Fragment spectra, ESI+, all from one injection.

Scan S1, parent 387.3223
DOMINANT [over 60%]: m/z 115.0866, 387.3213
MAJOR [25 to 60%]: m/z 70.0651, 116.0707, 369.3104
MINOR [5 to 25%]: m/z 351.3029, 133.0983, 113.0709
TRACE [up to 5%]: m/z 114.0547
[M+H]+ of C21H42N2O4. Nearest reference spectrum 3-hydroxyhexadecanoyl ornithine, C(CCCC)CCCCCCCCC(O)CC(=O)NC(CCCN)C(=O)O; the fit is partial, so an isomer is as likely. Chain, branch and double-bond positions are not determined. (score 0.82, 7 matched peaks). tR 11.6 min.
Peak assignments: 70.0651: C4H8N+; 113.0709: C5H9N2O+; 114.0547: C5H8NO2+; 115.0866: C5H11N2O+; 116.0707: C5H10NO2+; 133.0983: C5H13N2O2+; 351.3029: C21H39N2O2+ (2 H2O lost); 369.3104: C21H41N2O3+ (H2O lost); 387.3213: precursor

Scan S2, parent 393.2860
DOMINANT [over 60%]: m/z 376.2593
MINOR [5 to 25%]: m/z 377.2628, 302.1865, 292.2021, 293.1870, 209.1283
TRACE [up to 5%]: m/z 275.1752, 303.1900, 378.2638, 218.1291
Ion formula C21H37N4O3+; adduct and structure open. Likely class: Benzene and substituted derivatives. (p = 0.97). tR 10.5 min.
Peak assignments: 209.1283: C11H17N2O2+; 275.1752: C16H23N2O2+; 292.2021: C16H26N3O2+; 293.1870: C16H25N2O3+; 302.1865: C19H26O3+•; 376.2593: C21H34N3O3+ (NH3 lost)

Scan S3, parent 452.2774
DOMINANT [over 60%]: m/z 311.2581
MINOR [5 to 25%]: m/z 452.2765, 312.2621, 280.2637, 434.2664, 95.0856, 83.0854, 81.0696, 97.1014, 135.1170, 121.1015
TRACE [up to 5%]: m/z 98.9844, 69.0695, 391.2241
LPE 16:1, C21H42NO7P, [M+H]+; lysophosphatidylethanolamine by its class-specific fragments. The chain is known only by its carbons and double bonds. tR 11.8 min.
Peak assignments: 69.0695: C5H9+; 81.0696: C6H9+; 83.0854: C6H11+; 95.0856: C7H11+; 97.1014: C7H13+; 98.9844: H4O4P+; 121.1015: C9H13+; 135.1170: C10H15+; 280.2637: C18H34NO+; 311.2581: C19H35O3+; 434.2664: C21H41NO6P+ (H2O lost); 452.2765: precursor

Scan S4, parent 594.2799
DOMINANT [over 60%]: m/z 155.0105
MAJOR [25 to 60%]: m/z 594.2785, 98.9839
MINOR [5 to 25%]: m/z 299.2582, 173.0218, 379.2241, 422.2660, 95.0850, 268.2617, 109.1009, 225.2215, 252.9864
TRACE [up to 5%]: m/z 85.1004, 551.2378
Unknown. tR 10.5 min.

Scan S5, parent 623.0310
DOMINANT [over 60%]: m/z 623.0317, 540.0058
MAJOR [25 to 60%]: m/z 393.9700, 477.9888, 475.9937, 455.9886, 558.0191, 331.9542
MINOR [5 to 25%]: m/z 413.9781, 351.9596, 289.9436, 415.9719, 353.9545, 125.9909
No annotation. tR 9.8 min.

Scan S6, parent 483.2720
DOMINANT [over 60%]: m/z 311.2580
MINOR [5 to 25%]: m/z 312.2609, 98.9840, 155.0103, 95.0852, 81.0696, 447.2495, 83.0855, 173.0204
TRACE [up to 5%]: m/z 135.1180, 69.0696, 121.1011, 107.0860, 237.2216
Likely formula C22H43O9P ([M+H]+, ion C22H44O9P+). Likely class: Glycerophospholipids. (p = 0.97). tR 11.7 min.
Peak assignments: 69.0696: C5H9+; 81.0696: C6H9+; 83.0855: C6H11+; 95.0852: C7H11+; 98.9840: H4O4P+; 121.1011: C9H13+; 135.1180: C10H15+; 155.0103: C3H8O5P+; 173.0204: C3H10O6P+; 311.2580: C19H35O3+; 447.2495: C22H40O7P+ (2 H2O lost)

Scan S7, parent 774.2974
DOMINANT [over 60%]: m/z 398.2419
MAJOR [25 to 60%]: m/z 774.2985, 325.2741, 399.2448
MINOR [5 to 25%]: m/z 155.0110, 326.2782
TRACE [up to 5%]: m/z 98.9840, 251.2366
Unassigned. tR 10.0 min.

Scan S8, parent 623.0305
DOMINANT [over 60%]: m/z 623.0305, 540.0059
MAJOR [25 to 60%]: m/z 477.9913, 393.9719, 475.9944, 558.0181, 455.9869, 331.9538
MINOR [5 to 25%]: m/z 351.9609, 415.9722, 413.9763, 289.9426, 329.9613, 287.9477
Unknown. tR 9.8 min.

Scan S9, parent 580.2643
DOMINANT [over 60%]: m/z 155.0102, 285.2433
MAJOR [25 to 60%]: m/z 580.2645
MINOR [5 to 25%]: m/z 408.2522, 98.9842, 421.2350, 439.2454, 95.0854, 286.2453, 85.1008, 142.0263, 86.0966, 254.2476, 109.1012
Likely formula C22H47NO12P2 ([M+H]+, ion C22H48NO12P2+). Likely class: Glycerophospholipids. (p = 0.93). tR 9.8 min.
Peak assignments: 85.1008: C6H13+; 86.0966: C5H12N+; 95.0854: C7H11+; 98.9842: H4O4P+; 109.1012: C8H13+; 142.0263: C2H9NO4P+; 155.0102: C3H8O5P+; 254.2476: C16H32NO+; 285.2433: C17H33O3+; 408.2522: C19H39NO6P+; 421.2350: C20H38O7P+; 439.2454: C20H40O8P+; 580.2645: precursor
Ranked candidates for C22H47NO12P2 [M+H]+: CCCCCCCCCCCCCC(=O)OCC(O)COP(=O)(O)OCC(O)COP(=O)(O)OCCN (in silico) 0.17; CCCCCCCCCCCCCC(=O)OC(COP(=O)(O)OCCN)COP(=O)(O)OCC(O)CO (in silico) 0.06; not listed 0.77

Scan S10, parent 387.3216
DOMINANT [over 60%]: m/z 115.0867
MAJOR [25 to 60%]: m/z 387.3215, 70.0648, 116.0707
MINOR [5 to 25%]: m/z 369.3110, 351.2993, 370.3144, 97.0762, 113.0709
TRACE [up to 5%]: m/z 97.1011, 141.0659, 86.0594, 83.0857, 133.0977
Formula C21H42N2O4, ion [M+H]+. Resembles 3-hydroxyhexadecanoyl ornithine (CCCCCCCCCCCCCC(O)CC(=O)NC(CCCN)C(=O)O) but not peak for peak; possibly an isomer. Could also be (3-hydroxypentadecanoyl)lysine. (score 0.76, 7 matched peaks). tR 11.6 min.
Peak assignments: 70.0648: C4H8N+; 83.0857: C6H11+; 97.1011: C7H13+; 113.0709: C5H9N2O+; 115.0867: C5H11N2O+; 116.0707: C5H10NO2+; 133.0977: C5H13N2O2+; 351.2993: C21H39N2O2+ (2 H2O lost); 369.3110: C21H41N2O3+ (H2O lost); 387.3215: precursor

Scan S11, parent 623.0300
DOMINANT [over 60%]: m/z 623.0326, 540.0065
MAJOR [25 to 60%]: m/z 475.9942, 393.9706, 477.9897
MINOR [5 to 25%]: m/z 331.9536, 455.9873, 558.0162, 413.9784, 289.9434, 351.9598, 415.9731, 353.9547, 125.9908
No annotation. tR 9.2 min.

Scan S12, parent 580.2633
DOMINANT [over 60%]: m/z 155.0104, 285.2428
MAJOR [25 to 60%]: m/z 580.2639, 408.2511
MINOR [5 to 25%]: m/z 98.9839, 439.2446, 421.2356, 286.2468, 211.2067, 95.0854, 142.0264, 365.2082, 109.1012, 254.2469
Likely formula C22H47NO12P2 ([M+H]+, ion C22H48NO12P2+). Likely class: Glycerophospholipids. (p = 0.93). tR 9.8 min.
Peak assignments: 95.0854: C7H11+; 98.9839: H4O4P+; 109.1012: C8H13+; 142.0264: C2H9NO4P+; 155.0104: C3H8O5P+; 211.2067: C14H27O+; 254.2469: C16H32NO+; 285.2428: C17H33O3+; 365.2082: C17H34O6P+; 408.2511: C19H39NO6P+; 421.2356: C20H38O7P+; 439.2446: C20H40O8P+; 580.2639: precursor
Ranked candidates for C22H47NO12P2 [M+H]+: CCCCCCCCCCCCCC(=O)OCC(O)COP(=O)(O)OCC(O)COP(=O)(O)OCCN (in silico) 0.17; CCCCCCCCCCCCCC(=O)OC(COP(=O)(O)OCCN)COP(=O)(O)OCC(O)CO (in silico) 0.06; not listed 0.77

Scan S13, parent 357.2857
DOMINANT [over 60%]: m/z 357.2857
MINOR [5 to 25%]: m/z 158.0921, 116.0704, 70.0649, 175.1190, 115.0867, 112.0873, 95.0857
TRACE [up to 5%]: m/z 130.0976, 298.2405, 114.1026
C18H36N4O3, [M+H]+: Arg-C12:0 or an isomer (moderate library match). CCCCCCCCCCCC(=O)NC(CCCN=C(N)N)C(=O)O The spectrum does not place double bonds or branches. Compound class: Organic acids and derivatives > Carboxylic acids and derivatives. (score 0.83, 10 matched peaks). tR 10.4 min.
Peak assignments: 70.0649: C4H8N+; 95.0857: C7H11+; 112.0873: C5H10N3+; 114.1026: C5H12N3+; 115.0867: C5H11N2O+; 116.0704: C5H10NO2+; 130.0976: C5H12N3O+; 158.0921: C6H12N3O2+; 175.1190: C6H15N4O2+; 357.2857: precursor

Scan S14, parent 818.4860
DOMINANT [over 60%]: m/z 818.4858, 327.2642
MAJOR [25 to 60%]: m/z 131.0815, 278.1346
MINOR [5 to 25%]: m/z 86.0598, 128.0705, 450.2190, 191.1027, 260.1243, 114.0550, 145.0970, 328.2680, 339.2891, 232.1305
Likely formula C37H67N7O13 ([M+H]+, ion C37H68N7O13+). Likely class: Carboxylic acids and derivatives. (p = 0.97). tR 10.6 min.
Peak assignments: 86.0598: C4H8NO+; 114.0550: C5H8NO2+; 128.0705: C6H10NO2+; 131.0815: C5H11N2O2+; 145.0970: C6H13N2O2+; 327.2642: C18H35N2O3+; 818.4858: precursor
Ranked candidates for C37H67N7O13 [M+H]+: CC(=O)N(O)CCCC(NC(=O)C(CO)NC(=O)C(CCCN(O)C(C)=O)NC(=O)C(CCCN(O)C(C)=O)NC(=O)CCCCCCCCCC(C)C)C(=O)O (in silico) 0.11; CCCCCCCCCCCCC(=O)NC(CCCN(O)C(C)=O)C(=O)NC(CCCN(O)C(C)=O)C(=O)NC(CO)C(=O)NC(CCCN(O)C(C)=O)C(=O)O (in silico) 0.06; CCC(C)CCCCCCCCC(=O)NC(CCCN(O)C(C)=O)C(=O)NC(CCCN(O)C(C)=O)C(=O)NC(CO)C(=O)NC(CCCN(O)C(C)=O)C(=O)O (in silico) 0.03; not listed 0.80

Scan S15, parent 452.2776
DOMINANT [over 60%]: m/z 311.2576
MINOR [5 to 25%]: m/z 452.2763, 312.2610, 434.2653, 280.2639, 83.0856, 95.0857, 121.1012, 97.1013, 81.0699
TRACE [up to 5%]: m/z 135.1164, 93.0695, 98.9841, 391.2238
LPE 16:1, C21H42NO7P, [M+H]+; lysophosphatidylethanolamine by its class-specific fragments. Double-bond position and branching are not determined. tR 11.7 min.
Peak assignments: 81.0699: C6H9+; 83.0856: C6H11+; 95.0857: C7H11+; 97.1013: C7H13+; 121.1012: C9H13+; 135.1164: C10H15+; 280.2639: C18H34NO+; 311.2576: C19H35O3+; 434.2653: C21H41NO6P+ (H2O lost); 452.2763: precursor

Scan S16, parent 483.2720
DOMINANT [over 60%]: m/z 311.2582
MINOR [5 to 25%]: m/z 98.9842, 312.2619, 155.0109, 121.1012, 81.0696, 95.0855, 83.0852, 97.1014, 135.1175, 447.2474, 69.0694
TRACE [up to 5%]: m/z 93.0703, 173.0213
Likely formula C22H43O9P ([M+H]+, ion C22H44O9P+). Likely class: Glycerophospholipids. (p = 0.97). tR 11.7 min.
Peak assignments: 69.0694: C5H9+; 81.0696: C6H9+; 83.0852: C6H11+; 93.0703: C7H9+; 95.0855: C7H11+; 97.1014: C7H13+; 98.9842: H4O4P+; 121.1012: C9H13+; 135.1175: C10H15+; 155.0109: C3H8O5P+; 173.0213: C3H10O6P+; 311.2582: C19H35O3+

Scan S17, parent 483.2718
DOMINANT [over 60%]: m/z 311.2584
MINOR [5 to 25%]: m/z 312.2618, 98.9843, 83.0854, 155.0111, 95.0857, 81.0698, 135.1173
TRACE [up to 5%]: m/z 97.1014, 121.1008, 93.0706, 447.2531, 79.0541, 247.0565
Likely formula C22H43O9P ([M+H]+, ion C22H44O9P+). Likely class: Glycerophospholipids. (p = 0.97). tR 11.5 min.
Peak assignments: 81.0698: C6H9+; 83.0854: C6H11+; 95.0857: C7H11+; 97.1014: C7H13+; 98.9843: H4O4P+; 135.1173: C10H15+; 155.0111: C3H8O5P+; 311.2584: C19H35O3+

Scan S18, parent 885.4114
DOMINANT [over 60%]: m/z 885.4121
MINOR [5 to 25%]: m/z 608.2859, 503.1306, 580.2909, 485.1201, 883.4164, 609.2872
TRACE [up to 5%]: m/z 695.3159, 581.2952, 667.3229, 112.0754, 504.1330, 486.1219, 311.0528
No confident match or formula. tR 11.4 min.

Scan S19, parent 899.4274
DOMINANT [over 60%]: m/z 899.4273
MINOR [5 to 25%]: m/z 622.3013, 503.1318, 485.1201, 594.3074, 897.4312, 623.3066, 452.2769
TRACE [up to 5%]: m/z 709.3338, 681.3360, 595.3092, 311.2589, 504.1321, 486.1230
No confident match or formula. tR 12.0 min.

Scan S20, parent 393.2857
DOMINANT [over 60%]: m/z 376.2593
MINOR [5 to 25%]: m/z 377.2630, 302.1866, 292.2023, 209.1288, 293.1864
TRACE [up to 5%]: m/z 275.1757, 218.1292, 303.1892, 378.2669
Ion formula C21H37N4O3+; adduct and structure open. Likely class: Benzene and substituted derivatives. (p = 0.97). tR 10.5 min.
Peak assignments: 209.1288: C11H17N2O2+; 292.2023: C16H26N3O2+; 293.1864: C16H25N2O3+; 302.1866: C19H26O3+•; 376.2593: C21H34N3O3+ (NH3 lost)

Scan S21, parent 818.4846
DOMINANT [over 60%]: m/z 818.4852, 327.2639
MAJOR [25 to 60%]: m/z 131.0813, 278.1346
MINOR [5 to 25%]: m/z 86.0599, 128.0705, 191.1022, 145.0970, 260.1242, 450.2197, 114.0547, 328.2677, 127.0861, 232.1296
Likely formula C37H67N7O13 ([M+H]+, ion C37H68N7O13+). Likely class: Carboxylic acids and derivatives. (p = 0.97). tR 10.5 min.
Peak assignments: 86.0599: C4H8NO+; 114.0547: C5H8NO2+; 127.0861: C6H11N2O+; 128.0705: C6H10NO2+; 131.0813: C5H11N2O2+; 145.0970: C6H13N2O2+; 191.1022: C7H15N2O4+; 327.2639: C18H35N2O3+; 818.4852: precursor
Ranked candidates for C37H67N7O13 [M+H]+: CC(=O)N(O)CCCC(NC(=O)C(CO)NC(=O)C(CCCN(O)C(C)=O)NC(=O)C(CCCN(O)C(C)=O)NC(=O)CCCCCCCCCC(C)C)C(=O)O (in silico) 0.11; CCCCCCCCCCCCC(=O)NC(CCCN(O)C(C)=O)C(=O)NC(CCCN(O)C(C)=O)C(=O)NC(CO)C(=O)NC(CCCN(O)C(C)=O)C(=O)O (in silico) 0.06; CCC(C)CCCCCCCCC(=O)NC(CCCN(O)C(C)=O)C(=O)NC(CCCN(O)C(C)=O)C(=O)NC(CO)C(=O)NC(CCCN(O)C(C)=O)C(=O)O (in silico) 0.03; not listed 0.80

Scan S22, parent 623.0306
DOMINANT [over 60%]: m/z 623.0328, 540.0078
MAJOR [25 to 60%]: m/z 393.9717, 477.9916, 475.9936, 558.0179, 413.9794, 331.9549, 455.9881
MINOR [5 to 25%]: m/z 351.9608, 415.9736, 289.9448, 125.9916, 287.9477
No confident match or formula. tR 9.2 min.

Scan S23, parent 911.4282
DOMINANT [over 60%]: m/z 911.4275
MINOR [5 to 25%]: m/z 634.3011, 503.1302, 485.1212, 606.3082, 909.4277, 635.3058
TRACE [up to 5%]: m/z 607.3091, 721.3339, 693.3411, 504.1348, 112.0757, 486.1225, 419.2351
Unassigned. tR 11.9 min.

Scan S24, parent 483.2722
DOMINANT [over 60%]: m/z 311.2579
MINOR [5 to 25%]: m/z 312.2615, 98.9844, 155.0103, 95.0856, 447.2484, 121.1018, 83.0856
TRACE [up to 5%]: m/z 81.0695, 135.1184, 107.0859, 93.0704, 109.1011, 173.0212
Likely formula C22H43O9P ([M+H]+, ion C22H44O9P+). Likely class: Glycerophospholipids. (p = 0.97). tR 11.8 min.
Peak assignments: 81.0695: C6H9+; 83.0856: C6H11+; 93.0704: C7H9+; 95.0856: C7H11+; 98.9844: H4O4P+; 107.0859: C8H11+; 109.1011: C8H13+; 121.1018: C9H13+; 155.0103: C3H8O5P+; 311.2579: C19H35O3+; 447.2484: C22H40O7P+ (2 H2O lost)

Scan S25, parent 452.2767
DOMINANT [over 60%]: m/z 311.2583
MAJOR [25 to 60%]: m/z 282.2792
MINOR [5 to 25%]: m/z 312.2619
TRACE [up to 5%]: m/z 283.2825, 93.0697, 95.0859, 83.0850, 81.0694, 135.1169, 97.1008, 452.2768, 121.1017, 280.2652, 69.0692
lysophosphatidylethanolamine; LPE 16:1; C21H42NO7P; [M+H]+. tR 11.6 min.
Peak assignments: 81.0694: C6H9+; 83.0850: C6H11+; 93.0697: C7H9+; 95.0859: C7H11+; 97.1008: C7H13+; 121.1017: C9H13+; 135.1169: C10H15+; 282.2792: C18H36NO+; 311.2583: C19H35O3+; 452.2768: precursor

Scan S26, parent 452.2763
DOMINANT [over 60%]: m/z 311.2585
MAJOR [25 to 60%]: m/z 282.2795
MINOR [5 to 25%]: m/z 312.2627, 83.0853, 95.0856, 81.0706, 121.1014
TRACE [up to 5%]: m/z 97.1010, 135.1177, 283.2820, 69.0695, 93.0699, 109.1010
Fragments are those of a lysophosphatidylethanolamine. Mass fits LPE 16:1, C21H42NO7P, as [M+H]+. The chain is known only by its carbons and double bonds. tR 11.5 min.
Peak assignments: 81.0706: C6H9+; 83.0853: C6H11+; 95.0856: C7H11+; 97.1010: C7H13+; 121.1014: C9H13+; 282.2795: C18H36NO+; 311.2585: C19H35O3+

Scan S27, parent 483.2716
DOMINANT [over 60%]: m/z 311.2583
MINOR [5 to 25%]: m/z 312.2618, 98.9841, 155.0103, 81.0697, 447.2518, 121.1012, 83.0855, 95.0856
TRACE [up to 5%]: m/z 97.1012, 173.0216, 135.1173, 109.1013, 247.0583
Likely formula C22H43O9P ([M+H]+, ion C22H44O9P+). Likely class: Glycerophospholipids. (p = 0.97). tR 11.5 min.
Peak assignments: 81.0697: C6H9+; 83.0855: C6H11+; 95.0856: C7H11+; 97.1012: C7H13+; 98.9841: H4O4P+; 121.1012: C9H13+; 155.0103: C3H8O5P+; 173.0216: C3H10O6P+; 311.2583: C19H35O3+; 447.2518: C22H40O7P+ (2 H2O lost)

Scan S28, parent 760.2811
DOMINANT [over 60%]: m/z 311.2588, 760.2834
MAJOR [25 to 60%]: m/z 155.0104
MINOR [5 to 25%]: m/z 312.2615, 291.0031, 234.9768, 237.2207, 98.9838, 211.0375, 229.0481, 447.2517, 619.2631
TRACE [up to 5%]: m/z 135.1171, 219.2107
Not annotated. tR 9.5 min.

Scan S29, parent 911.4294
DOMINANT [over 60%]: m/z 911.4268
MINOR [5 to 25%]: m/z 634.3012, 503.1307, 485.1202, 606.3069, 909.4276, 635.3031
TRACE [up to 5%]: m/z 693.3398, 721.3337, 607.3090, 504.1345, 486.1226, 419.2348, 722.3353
Unassigned. tR 11.8 min.

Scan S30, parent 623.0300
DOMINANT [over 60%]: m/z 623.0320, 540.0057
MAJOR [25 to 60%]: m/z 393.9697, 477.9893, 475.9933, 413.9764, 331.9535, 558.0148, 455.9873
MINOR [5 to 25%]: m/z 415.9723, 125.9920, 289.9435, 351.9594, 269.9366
No confident match or formula. tR 9.2 min.

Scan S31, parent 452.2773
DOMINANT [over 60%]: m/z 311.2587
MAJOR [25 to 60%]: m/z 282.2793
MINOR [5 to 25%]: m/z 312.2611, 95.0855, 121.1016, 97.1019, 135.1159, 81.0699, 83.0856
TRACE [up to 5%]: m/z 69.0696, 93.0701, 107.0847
Lipid: LPE 16:1 (C21H42NO7P, [M+H]+). tR 11.5 min.
Peak assignments: 69.0696: C5H9+; 81.0699: C6H9+; 83.0856: C6H11+; 93.0701: C7H9+; 95.0855: C7H11+; 97.1019: C7H13+; 121.1016: C9H13+; 135.1159: C10H15+; 282.2793: C18H36NO+; 311.2587: C19H35O3+

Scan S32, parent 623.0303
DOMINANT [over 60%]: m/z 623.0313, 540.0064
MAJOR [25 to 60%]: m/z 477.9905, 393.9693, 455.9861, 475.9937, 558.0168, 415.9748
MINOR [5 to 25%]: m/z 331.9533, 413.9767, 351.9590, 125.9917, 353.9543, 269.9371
No confident match or formula. tR 9.5 min.

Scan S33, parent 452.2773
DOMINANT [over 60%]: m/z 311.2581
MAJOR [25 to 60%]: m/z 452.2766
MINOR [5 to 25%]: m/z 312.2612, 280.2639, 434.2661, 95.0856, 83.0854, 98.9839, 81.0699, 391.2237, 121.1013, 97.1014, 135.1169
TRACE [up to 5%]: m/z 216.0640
LPE 16:1, C21H42NO7P, [M+H]+; lysophosphatidylethanolamine by its class-specific fragments. tR 12.0 min.
Peak assignments: 81.0699: C6H9+; 83.0854: C6H11+; 95.0856: C7H11+; 97.1014: C7H13+; 98.9839: H4O4P+; 121.1013: C9H13+; 135.1169: C10H15+; 216.0640: C5H15NO6P+; 280.2639: C18H34NO+; 311.2581: C19H35O3+; 391.2237: C19H36O6P+ (C2H7NO lost); 434.2661: C21H41NO6P+ (H2O lost); 452.2766: precursor

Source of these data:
Organism: Vibrio coralliilyticus
Acquired on: impact II
Preparation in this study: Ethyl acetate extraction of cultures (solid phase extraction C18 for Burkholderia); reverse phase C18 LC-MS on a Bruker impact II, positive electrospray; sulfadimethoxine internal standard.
Material: bacterial culture from coral isolate
Extract: fresh (wet) material
